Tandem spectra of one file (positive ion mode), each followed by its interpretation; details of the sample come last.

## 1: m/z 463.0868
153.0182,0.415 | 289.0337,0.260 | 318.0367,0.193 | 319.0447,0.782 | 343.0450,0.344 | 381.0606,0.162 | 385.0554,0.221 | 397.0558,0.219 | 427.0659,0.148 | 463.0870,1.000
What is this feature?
Ion formula C21H19O12+; adduct and structure open. It comes off at 556 s.
Peak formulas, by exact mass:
  463.0870 precursor
  427.0659 C21H15O10+ (2 H2O lost)
  397.0558 C20H13O9+ (CH6O3 lost)
  385.0554 C19H13O9+ (C2H6O3 lost)
  381.0606 C20H13O8+ (CH6O4 lost)
  343.0450 C17H11O8+
  319.0447 C15H11O8+
  318.0367 C15H10O8+•
  153.0182 C7H5O4+

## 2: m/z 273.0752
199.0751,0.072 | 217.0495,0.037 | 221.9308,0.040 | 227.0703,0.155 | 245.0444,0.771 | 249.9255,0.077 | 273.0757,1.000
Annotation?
Likely formula C15H12O5 ([M+H]+, ion C15H13O5+). It comes off at 562 s.
Peak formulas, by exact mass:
  273.0757 precursor
  245.0444 C13H9O5+ (C2H4 lost)
  227.0703 C14H11O3+ (CH2O2 lost)
  217.0495 C12H9O4+ (C3H4O lost)
  199.0751 C13H11O2+ (C2H2O3 lost)

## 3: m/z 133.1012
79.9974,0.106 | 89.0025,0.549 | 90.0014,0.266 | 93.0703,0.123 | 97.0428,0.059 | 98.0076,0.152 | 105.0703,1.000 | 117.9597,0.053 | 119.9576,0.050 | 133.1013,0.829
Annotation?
Ion formula C10H13+; adduct and structure open. It comes off at 571 s.
Peak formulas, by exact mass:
  133.1013 precursor
  105.0703 C8H9+ (C2H4 lost)
  93.0703 C7H9+ (C3H4 lost)

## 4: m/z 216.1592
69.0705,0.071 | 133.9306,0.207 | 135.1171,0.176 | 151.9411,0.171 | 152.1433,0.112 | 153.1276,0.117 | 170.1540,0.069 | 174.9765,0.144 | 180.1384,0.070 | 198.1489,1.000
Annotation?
Likely formula C11H21NO3 ([M+H]+, ion C11H22NO3+). It comes off at 585 s.
Peak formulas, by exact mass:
  198.1489 C11H20NO2+ (H2O lost)
  180.1384 C11H18NO+ (2 H2O lost)
  170.1540 C10H20NO+ (CH2O2 lost)
  153.1276 C10H17O+ (CH5NO2 lost)
  152.1433 C10H18N+ (CH2O2 + H2O lost)
  135.1171 C10H15+ (CH7NO3 lost)
  69.0705 C5H9+
Structure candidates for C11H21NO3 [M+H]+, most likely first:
  11-amino-11-oxoundecanoic acid, NC(=O)CCCCCCCCCC(=O)O (in silico): 12%
  other: 88%

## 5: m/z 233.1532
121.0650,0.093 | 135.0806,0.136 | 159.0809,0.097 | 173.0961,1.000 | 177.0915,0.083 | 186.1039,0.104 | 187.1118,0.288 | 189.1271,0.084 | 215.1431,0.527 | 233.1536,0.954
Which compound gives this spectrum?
Ion formula C15H21O2+; adduct and structure open. It comes off at 592 s.
Peak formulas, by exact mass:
  233.1536 precursor
  215.1431 C15H19O+ (H2O lost)
  189.1271 C13H17O+ (C2H4O lost)
  187.1118 C13H15O+ (C2H6O lost)
  186.1039 C13H14O+•
  177.0915 C11H13O2+ (C4H8 lost)
  173.0961 C12H13O+ (C3H8O lost)
  159.0809 C11H11O+ (C4H10O lost)
  135.0806 C9H11O+ (C6H10O lost)
  121.0650 C8H9O+

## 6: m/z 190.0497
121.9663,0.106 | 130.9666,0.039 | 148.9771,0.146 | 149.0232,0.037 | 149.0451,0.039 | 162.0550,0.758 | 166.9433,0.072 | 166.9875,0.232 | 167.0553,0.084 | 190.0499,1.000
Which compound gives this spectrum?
Likely formula C10H7NO3 ([M+H]+, ion C10H8NO3+). It comes off at 594 s.
Peak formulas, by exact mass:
  190.0499 precursor
  162.0550 C9H8NO2+ (CO lost)
  149.0232 C8H5O3+ (C2H3N lost)
Structure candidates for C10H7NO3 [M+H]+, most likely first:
  Kynurenic acid, O=C(O)c1cc(=O)c2ccccc2[nH]1: 36%
  8-hydroxy-2-quinolinecarboxylic acid, O=C(O)c1ccc2cccc(O)c2n1: 21%
  other: 43%

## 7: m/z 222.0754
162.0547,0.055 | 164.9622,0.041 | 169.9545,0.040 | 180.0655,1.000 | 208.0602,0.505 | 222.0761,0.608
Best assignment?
Ion formula C11H12NO4+; adduct and structure open. It comes off at 594 s.
Peak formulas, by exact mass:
  222.0761 precursor
  208.0602 C10H10NO4+ (CH2 lost)
  180.0655 C9H10NO3+ (C2H2O lost)
  162.0547 C9H8NO2+ (C2H4O2 lost)

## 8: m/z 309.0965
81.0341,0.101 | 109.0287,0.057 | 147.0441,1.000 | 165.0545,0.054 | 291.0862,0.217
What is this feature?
Ion formula C15H17O7+; adduct and structure open. It comes off at 605 s.
Peak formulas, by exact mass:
  291.0862 C15H15O6+ (H2O lost)
  165.0545 C9H9O3+
  147.0441 C9H7O2+
  109.0287 C6H5O2+
  81.0341 C5H5O+

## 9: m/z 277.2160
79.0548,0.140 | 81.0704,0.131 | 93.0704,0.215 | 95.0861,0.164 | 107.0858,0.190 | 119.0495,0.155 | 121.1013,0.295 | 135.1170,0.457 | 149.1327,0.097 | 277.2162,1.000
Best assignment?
Ion formula C18H29O2+; adduct and structure open. Likely class: Fatty Acyls. It comes off at 611 s.
Peak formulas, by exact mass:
  277.2162 precursor
  149.1327 C11H17+
  135.1170 C10H15+
  121.1013 C9H13+
  119.0495 C8H7O+
  107.0858 C8H11+
  95.0861 C7H11+
  93.0704 C7H9+
  81.0704 C6H9+
  79.0548 C6H7+

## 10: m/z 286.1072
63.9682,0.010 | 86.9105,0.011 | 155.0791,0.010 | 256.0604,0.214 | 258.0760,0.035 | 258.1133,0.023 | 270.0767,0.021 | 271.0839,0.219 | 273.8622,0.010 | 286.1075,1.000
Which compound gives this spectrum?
Likely formula C16H15NO4 ([M+H]+, ion C16H16NO4+). It comes off at 619 s.
Peak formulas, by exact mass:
  286.1075 precursor
  271.0839 C15H13NO4+•
  270.0767 C15H12NO4+ (CH4 lost)
  258.1133 C15H16NO3+ (CO lost)
  258.0760 C14H12NO4+ (C2H4 lost)
  256.0604 C14H10NO4+ (C2H6 lost)
Structure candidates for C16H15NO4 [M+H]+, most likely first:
  COc1cc2oc(=O)c3c(c2c2nc(C)oc12)CCCC3: 10%
  other: 90%

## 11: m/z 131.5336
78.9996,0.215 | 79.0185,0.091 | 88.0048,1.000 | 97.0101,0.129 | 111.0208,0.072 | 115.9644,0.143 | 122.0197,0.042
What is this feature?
Not annotated. It comes off at 626 s.

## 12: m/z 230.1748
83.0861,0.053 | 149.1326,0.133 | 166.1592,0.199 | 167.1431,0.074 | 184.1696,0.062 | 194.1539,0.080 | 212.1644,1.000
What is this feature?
Likely formula C12H23NO3 ([M+H]+, ion C12H24NO3+). Likely class: Fatty Acyls. It comes off at 628 s.
Peak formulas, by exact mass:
  212.1644 C12H22NO2+ (H2O lost)
  194.1539 C12H20NO+ (2 H2O lost)
  184.1696 C11H22NO+ (CH2O2 lost)
  167.1431 C11H19O+ (CH5NO2 lost)
  166.1592 C11H20N+ (CH2O2 + H2O lost)
  149.1326 C11H17+ (CH7NO3 lost)
  83.0861 C6H11+
Structure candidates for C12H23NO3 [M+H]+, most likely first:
  12-amino-12-oxododecanoic acid, NC(=O)CCCCCCCCCCC(=O)O (in silico): 21%
  other: 79%

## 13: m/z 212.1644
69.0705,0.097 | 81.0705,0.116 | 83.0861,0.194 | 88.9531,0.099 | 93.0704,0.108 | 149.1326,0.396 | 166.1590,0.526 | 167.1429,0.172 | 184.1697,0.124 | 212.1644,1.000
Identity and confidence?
Ion formula C12H22NO2+; adduct and structure open. Co-elutes with scan 12, which gives this ion as a fragment: possibly formed in the source. It comes off at 628 s.
Peak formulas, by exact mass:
  212.1644 precursor
  184.1697 C11H22NO+ (CO lost)
  167.1429 C11H19O+ (CH3NO lost)
  166.1590 C11H20N+ (CH2O2 lost)
  149.1326 C11H17+ (CH5NO2 lost)
  93.0704 C7H9+
  83.0861 C6H11+
  81.0705 C6H9+
  69.0705 C5H9+

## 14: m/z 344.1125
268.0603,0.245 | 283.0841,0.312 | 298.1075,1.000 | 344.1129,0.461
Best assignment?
Likely formula C18H17NO6 ([M+H]+, ion C18H18NO6+). It comes off at 630 s.
Peak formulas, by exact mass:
  344.1129 precursor
  298.1075 C17H16NO4+ (CH2O2 lost)
  283.0841 C16H13NO4+•
  268.0603 C15H10NO4+ (C3H8O2 lost)

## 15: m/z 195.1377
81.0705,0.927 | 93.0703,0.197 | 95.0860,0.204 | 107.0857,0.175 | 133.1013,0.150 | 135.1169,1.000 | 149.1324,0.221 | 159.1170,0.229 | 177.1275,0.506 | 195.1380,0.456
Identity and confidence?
Likely formula C12H18O2 ([M+H]+, ion C12H19O2+). It comes off at 632 s.
Peak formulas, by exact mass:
  195.1380 precursor
  177.1275 C12H17O+ (H2O lost)
  159.1170 C12H15+ (2 H2O lost)
  149.1324 C11H17+ (CH2O2 lost)
  135.1169 C10H15+ (C2H4O2 lost)
  133.1013 C10H13+ (C2H6O2 lost)
  107.0857 C8H11+ (C4H8O2 lost)
  95.0860 C7H11+
  93.0703 C7H9+
  81.0705 C6H9+

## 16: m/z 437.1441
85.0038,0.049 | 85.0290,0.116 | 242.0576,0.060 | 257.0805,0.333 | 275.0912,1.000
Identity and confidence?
Likely formula C21H24O10 ([M+H]+, ion C21H25O10+). It comes off at 640 s.
Peak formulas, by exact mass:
  275.0912 C15H15O5+
  257.0805 C15H13O4+
  85.0290 C4H5O2+
Structure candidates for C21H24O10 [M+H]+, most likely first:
  Phloridzin, O=C(CCc1ccc(O)cc1)c1c(O)cc(O)cc1OC1OC(CO)C(O)C(O)C1O: 34%
  other: 66%

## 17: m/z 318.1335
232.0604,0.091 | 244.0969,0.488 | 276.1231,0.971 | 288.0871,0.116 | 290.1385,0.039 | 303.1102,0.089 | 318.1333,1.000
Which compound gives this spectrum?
Best ion formula, uncertain: C17H20NO5+. It comes off at 641 s.
Peak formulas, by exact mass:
  318.1333 precursor
  290.1385 C16H20NO4+ (CO lost)
  288.0871 C15H14NO5+ (C2H6 lost)
  276.1231 C15H18NO4+ (C2H2O lost)
  244.0969 C14H14NO3+ (C3H6O2 lost)
  232.0604 C12H10NO4+ (C5H10O lost)

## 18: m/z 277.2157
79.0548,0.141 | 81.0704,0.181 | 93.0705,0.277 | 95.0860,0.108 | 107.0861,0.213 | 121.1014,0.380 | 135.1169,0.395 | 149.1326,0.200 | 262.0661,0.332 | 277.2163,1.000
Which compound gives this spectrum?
Ion formula C18H29O2+; adduct and structure open. It comes off at 644 s.
Peak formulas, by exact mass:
  277.2163 precursor
  149.1326 C11H17+
  135.1169 C10H15+
  121.1014 C9H13+
  107.0861 C8H11+
  95.0860 C7H11+
  93.0705 C7H9+
  81.0704 C6H9+
  79.0548 C6H7+

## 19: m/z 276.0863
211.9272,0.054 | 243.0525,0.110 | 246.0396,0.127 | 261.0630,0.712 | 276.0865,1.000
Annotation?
Likely formula C14H13NO5 ([M+H]+, ion C14H14NO5+). It comes off at 647 s.
Peak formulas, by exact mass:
  276.0865 precursor
  261.0630 C13H11NO5+•
  246.0396 C12H8NO5+ (C2H6 lost)
  243.0525 C13H9NO4+•

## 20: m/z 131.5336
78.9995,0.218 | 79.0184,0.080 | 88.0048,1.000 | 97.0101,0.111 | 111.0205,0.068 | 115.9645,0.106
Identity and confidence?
Not annotated. It comes off at 647 s.

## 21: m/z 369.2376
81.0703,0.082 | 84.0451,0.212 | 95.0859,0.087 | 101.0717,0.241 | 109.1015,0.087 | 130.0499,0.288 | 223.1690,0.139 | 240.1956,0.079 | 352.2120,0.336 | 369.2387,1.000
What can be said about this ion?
Ion formula C19H33N2O5+; adduct and structure open. It comes off at 648 s.
Peak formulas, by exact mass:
  369.2387 precursor
  352.2120 C19H30NO5+ (NH3 lost)
  240.1956 C14H26NO2+
  223.1690 C14H23O2+
  130.0499 C5H8NO3+
  109.1015 C8H13+
  101.0717 C4H9N2O+
  95.0859 C7H11+
  84.0451 C4H6NO+
  81.0703 C6H9+

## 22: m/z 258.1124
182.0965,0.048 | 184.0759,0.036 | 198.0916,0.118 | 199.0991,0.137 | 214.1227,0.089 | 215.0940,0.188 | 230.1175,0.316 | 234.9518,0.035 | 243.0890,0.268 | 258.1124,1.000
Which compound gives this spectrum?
Ion formula C15H16NO3+; adduct and structure open. It comes off at 648 s.
Peak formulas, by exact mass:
  258.1124 precursor
  243.0890 C14H13NO3+•
  230.1175 C14H16NO2+ (CO lost)
  215.0940 C13H13NO2+•
  214.1227 C14H16NO+ (CO2 lost)
  199.0991 C13H13NO+•
  198.0916 C13H12NO+ (C2H4O2 lost)
  184.0759 C12H10NO+ (C3H6O2 lost)
  182.0965 C13H12N+ (C2H4O3 lost)

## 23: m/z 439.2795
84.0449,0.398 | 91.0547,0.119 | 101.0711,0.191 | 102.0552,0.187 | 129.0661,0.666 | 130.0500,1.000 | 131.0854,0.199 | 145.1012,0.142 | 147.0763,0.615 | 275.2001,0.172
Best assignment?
Ion formula C23H39N2O6+; adduct and structure open. It comes off at 657 s.
Peak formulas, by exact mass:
  147.0763 C5H11N2O3+
  145.1012 C11H13+
  131.0854 C10H11+
  130.0500 C5H8NO3+
  129.0661 C5H9N2O2+
  102.0552 C4H8NO2+
  101.0711 C4H9N2O+
  91.0547 C7H7+
  84.0449 C4H6NO+

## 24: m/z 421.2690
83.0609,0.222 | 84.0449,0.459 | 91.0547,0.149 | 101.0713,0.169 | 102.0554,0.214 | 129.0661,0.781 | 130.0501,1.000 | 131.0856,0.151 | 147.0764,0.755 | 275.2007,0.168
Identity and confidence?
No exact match. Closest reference: FA 18:3 amide of glutamine ([M+H]+ 407.2904), shifted by +13.9793 (+O -H2). So [M+H]+ of C23H36N2O5. Most simply CH2 oxidized to a carbonyl, position undetermined. The scaffold is a hypothesis. It comes off at 658 s.
Peak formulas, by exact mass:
  275.2007 C18H27O2+
  147.0764 C5H11N2O3+
  131.0856 C10H11+
  130.0501 C5H8NO3+
  129.0661 C5H9N2O2+
  102.0554 C4H8NO2+
  101.0713 C4H9N2O+
  91.0547 C7H7+
  84.0449 C4H6NO+
  83.0609 C4H7N2+

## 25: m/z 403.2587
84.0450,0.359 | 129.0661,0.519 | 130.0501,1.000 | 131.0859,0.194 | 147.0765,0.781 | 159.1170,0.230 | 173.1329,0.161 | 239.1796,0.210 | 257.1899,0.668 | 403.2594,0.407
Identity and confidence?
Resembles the [M+H-H2O]+ spectrum of 3-hydroxylauroyl glutamine (CCCCCCCCCC(O)CC(=O)NC(CCC(N)=O)C(=O)O, m/z 327.2278); the precursor differs by +C6H4. Ion formula C23H35N2O4+. The formula is firmer than the structure. It comes off at 659 s.
Peak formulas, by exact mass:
  403.2594 precursor
  257.1899 C18H25O+
  239.1796 C18H23+
  173.1329 C13H17+
  159.1170 C12H15+
  147.0765 C5H11N2O3+
  131.0859 C10H11+
  130.0501 C5H8NO3+
  129.0661 C5H9N2O2+
  84.0450 C4H6NO+

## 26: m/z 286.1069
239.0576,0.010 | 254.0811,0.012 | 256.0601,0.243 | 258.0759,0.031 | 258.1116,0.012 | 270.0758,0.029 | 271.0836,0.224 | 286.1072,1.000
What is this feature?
Likely formula C16H15NO4 ([M+H]+, ion C16H16NO4+). It comes off at 662 s.
Peak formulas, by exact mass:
  286.1072 precursor
  271.0836 C15H13NO4+•
  270.0758 C15H12NO4+ (CH4 lost)
  258.0759 C14H12NO4+ (C2H4 lost)
  256.0601 C14H10NO4+ (C2H6 lost)
  254.0811 C15H12NO3+ (CH4O lost)
Structure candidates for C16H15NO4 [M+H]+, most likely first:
  COc1cc2oc(=O)c3c(c2c2nc(C)oc12)CCCC3: 10%
  other: 90%

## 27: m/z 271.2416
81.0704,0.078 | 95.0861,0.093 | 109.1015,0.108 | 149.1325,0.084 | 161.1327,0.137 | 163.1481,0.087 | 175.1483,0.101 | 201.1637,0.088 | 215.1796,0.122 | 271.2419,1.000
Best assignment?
Ion formula C20H31+; adduct and structure open. It comes off at 663 s.
Peak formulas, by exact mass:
  271.2419 precursor
  215.1796 C16H23+ (C4H8 lost)
  201.1637 C15H21+ (C5H10 lost)
  175.1483 C13H19+ (C7H12 lost)
  163.1481 C12H19+
  161.1327 C12H17+
  149.1325 C11H17+
  109.1015 C8H13+
  95.0861 C7H11+
  81.0704 C6H9+

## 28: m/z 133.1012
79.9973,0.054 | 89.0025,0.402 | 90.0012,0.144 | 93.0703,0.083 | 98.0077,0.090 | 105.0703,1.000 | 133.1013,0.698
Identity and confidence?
Ion formula C10H13+; adduct and structure open. It comes off at 664 s.
Peak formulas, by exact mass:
  133.1013 precursor
  105.0703 C8H9+ (C2H4 lost)
  93.0703 C7H9+ (C3H4 lost)

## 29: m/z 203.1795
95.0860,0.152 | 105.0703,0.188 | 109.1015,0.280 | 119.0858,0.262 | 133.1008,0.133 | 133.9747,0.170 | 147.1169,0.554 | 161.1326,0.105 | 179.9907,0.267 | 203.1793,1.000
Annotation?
Ion formula C15H23+; adduct and structure open. It comes off at 665 s.
Peak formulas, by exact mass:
  203.1793 precursor
  161.1326 C12H17+ (C3H6 lost)
  147.1169 C11H15+ (C4H8 lost)
  133.1008 C10H13+ (C5H10 lost)
  119.0858 C9H11+ (C6H12 lost)
  109.1015 C8H13+ (C7H10 lost)
  105.0703 C8H9+ (C7H14 lost)
  95.0860 C7H11+

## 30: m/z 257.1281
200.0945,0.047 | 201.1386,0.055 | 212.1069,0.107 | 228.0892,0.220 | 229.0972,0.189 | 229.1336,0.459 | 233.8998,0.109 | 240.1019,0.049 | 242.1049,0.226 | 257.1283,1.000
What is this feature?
Ion formula C15H17N2O2+; adduct and structure open. It comes off at 666 s.
Peak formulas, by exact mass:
  257.1283 precursor
  242.1049 C14H14N2O2+•
  240.1019 C15H14NO2+ (NH3 lost)
  229.1336 C14H17N2O+ (CO lost)
  229.0972 C13H13N2O2+ (C2H4 lost)
  228.0892 C13H12N2O2+•
  212.1069 C14H14NO+ (CH3NO lost)
  201.1386 C13H17N2+ (C2O2 lost)
  200.0945 C12H12N2O+•

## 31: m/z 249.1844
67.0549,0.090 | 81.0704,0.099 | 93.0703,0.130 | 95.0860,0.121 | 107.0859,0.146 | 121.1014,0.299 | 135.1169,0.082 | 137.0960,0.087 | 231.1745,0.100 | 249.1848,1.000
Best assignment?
Ion formula C16H25O2+; adduct and structure open. It comes off at 668 s.
Peak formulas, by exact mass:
  249.1848 precursor
  231.1745 C16H23O+ (H2O lost)
  137.0960 C9H13O+
  135.1169 C10H15+
  121.1014 C9H13+
  107.0859 C8H11+
  95.0860 C7H11+
  93.0703 C7H9+
  81.0704 C6H9+
  67.0549 C5H7+

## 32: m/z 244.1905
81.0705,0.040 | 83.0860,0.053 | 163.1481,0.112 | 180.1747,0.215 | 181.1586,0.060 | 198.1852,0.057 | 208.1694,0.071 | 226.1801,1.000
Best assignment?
Likely formula C13H25NO3 ([M+H]+, ion C13H26NO3+). It comes off at 668 s.
Peak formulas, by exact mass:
  226.1801 C13H24NO2+ (H2O lost)
  208.1694 C13H22NO+ (2 H2O lost)
  198.1852 C12H24NO+ (CH2O2 lost)
  181.1586 C12H21O+ (CH5NO2 lost)
  180.1747 C12H22N+ (CH2O2 + H2O lost)
  163.1481 C12H19+ (CH7NO3 lost)
  83.0860 C6H11+
  81.0705 C6H9+
Structure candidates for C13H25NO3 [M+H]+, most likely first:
  13-amino-13-oxotridecanoic acid, NC(=O)CCCCCCCCCCCC(=O)O (in silico): 21%
  other: 79%

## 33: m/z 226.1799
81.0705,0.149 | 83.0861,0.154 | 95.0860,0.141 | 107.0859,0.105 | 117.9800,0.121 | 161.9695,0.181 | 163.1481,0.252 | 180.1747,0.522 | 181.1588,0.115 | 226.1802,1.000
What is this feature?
Ion formula C13H24NO2+; adduct and structure open. It comes off at 668 s.
Peak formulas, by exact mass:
  226.1802 precursor
  181.1588 C12H21O+ (CH3NO lost)
  180.1747 C12H22N+ (CH2O2 lost)
  163.1481 C12H19+ (CH5NO2 lost)
  107.0859 C8H11+
  95.0860 C7H11+
  83.0861 C6H11+
  81.0705 C6H9+

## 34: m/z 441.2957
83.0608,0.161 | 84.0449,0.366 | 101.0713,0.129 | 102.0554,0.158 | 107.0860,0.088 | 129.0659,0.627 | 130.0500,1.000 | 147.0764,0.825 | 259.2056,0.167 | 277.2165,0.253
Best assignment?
Likely formula C23H40N2O6 ([M+H]+, ion C23H41N2O6+). It comes off at 670 s.
Peak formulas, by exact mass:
  277.2165 C18H29O2+
  259.2056 C18H27O+
  147.0764 C5H11N2O3+
  130.0500 C5H8NO3+
  129.0659 C5H9N2O2+
  107.0860 C8H11+
  102.0554 C4H8NO2+
  101.0713 C4H9N2O+
  84.0449 C4H6NO+
  83.0608 C4H7N2+

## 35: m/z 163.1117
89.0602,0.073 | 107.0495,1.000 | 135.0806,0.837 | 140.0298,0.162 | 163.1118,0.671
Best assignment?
Ion formula C11H15O+; adduct and structure open. It comes off at 680 s.
Peak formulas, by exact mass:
  163.1118 precursor
  135.0806 C9H11O+ (C2H4 lost)
  107.0495 C7H7O+ (C4H8 lost)
Structure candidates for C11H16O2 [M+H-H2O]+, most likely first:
  1-(4-ethoxyphenyl)propan-1-ol, CCOc1ccc(C(O)CC)cc1: 18%
  other: 82%

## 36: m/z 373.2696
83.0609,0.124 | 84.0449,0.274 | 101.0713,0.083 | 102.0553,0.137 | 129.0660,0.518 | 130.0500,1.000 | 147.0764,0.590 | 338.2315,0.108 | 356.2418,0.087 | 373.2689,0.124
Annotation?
Likely formula C19H36N2O5 ([M+H]+, ion C19H37N2O5+). It comes off at 684 s.
Peak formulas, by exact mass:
  373.2689 precursor
  147.0764 C5H11N2O3+
  130.0500 C5H8NO3+
  129.0660 C5H9N2O2+
  102.0553 C4H8NO2+
  101.0713 C4H9N2O+
  84.0449 C4H6NO+
  83.0609 C4H7N2+
Structure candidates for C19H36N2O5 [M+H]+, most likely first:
  3-hydroxytetradecanoyl glutamine, CCCCCCCCCCCC(O)CC(=O)NC(CCC(N)=O)C(=O)O (in silico): 12%
  other: 88%

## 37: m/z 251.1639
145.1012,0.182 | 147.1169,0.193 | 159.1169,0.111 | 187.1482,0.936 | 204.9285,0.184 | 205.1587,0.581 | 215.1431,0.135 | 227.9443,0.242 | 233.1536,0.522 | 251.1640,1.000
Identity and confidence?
Ion formula C15H23O3+; adduct and structure open. It comes off at 686 s.
Peak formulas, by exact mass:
  251.1640 precursor
  233.1536 C15H21O2+ (H2O lost)
  215.1431 C15H19O+ (2 H2O lost)
  205.1587 C14H21O+ (CH2O2 lost)
  187.1482 C14H19+ (CH2O2 + H2O lost)
  159.1169 C12H15+ (C3H8O3 lost)
  147.1169 C11H15+
  145.1012 C11H13+

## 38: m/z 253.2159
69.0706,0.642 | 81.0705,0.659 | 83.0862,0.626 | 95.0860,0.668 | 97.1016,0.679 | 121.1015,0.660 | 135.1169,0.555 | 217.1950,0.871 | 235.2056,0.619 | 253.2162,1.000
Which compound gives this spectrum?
Ion formula C16H29O2+; adduct and structure open. It comes off at 686 s.
Peak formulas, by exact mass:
  253.2162 precursor
  235.2056 C16H27O+ (H2O lost)
  217.1950 C16H25+ (2 H2O lost)
  135.1169 C10H15+
  121.1015 C9H13+
  97.1016 C7H13+
  95.0860 C7H11+
  83.0862 C6H11+
  81.0705 C6H9+
  69.0706 C5H9+

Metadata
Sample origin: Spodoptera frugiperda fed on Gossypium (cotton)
Acquired on: Q Exactive
Preparation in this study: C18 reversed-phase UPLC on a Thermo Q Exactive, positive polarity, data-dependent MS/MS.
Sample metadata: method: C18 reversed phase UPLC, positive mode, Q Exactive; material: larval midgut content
Dataset: Massive Cotton pos gutcontent faeces
Repository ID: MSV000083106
